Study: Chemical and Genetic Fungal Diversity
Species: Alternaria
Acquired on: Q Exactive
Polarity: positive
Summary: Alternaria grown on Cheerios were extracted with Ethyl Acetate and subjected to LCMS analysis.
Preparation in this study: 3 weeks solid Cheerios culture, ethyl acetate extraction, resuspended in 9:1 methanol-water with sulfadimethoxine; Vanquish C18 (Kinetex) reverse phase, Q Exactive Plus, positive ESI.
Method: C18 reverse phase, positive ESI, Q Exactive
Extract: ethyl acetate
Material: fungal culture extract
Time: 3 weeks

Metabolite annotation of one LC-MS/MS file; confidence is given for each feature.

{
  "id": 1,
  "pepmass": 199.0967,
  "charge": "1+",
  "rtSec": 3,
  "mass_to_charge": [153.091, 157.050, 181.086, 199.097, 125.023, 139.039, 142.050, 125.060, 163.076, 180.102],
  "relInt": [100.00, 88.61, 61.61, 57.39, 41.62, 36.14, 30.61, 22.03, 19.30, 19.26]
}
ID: Ion C10H15O4+, likely [M+H]+ of C10H14O4; structure open.
Annotated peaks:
  125.023: C6H5O3+ (C4H10O lost)
  125.060: C7H9O2+ (C3H6O2 lost)
  139.039: C7H7O3+ (C3H8O lost)
  153.091: C9H13O2+ (CH2O2 lost)
  157.050: C7H9O4+ (C3H6 lost)
  163.076: C10H11O2+ (2 H2O lost)
  181.086: C10H13O3+ (H2O lost)
  199.097: precursor

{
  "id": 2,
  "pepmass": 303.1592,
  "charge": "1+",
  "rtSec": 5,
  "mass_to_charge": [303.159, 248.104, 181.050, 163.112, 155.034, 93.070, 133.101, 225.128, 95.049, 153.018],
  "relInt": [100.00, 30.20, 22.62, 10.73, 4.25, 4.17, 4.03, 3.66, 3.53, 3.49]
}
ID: Ion formula C18H23O4+; adduct and structure open.
Annotated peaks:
  93.070: C7H9+
  95.049: C6H7O+
  133.101: C10H13+
  153.018: C7H5O4+
  155.034: C7H7O4+
  163.112: C11H15O+
  181.050: C9H9O4+
  225.128: C16H17O+ (C2H6O3 lost)
  248.104: C14H16O4+•
  303.159: precursor

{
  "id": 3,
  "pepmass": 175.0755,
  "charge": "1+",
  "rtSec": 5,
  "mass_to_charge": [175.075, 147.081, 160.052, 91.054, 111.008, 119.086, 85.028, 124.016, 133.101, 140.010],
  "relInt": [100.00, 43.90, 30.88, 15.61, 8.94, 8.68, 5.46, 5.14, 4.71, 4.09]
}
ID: Ion formula C11H11O2+; adduct and structure open.
Annotated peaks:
  85.028: C4H5O2+ (C7H6 lost)
  91.054: C7H7+ (C4H4O2 lost)
  119.086: C9H11+ (C2O2 lost)
  147.081: C10H11O+ (CO lost)
  160.052: C10H8O2+•
  175.075: precursor
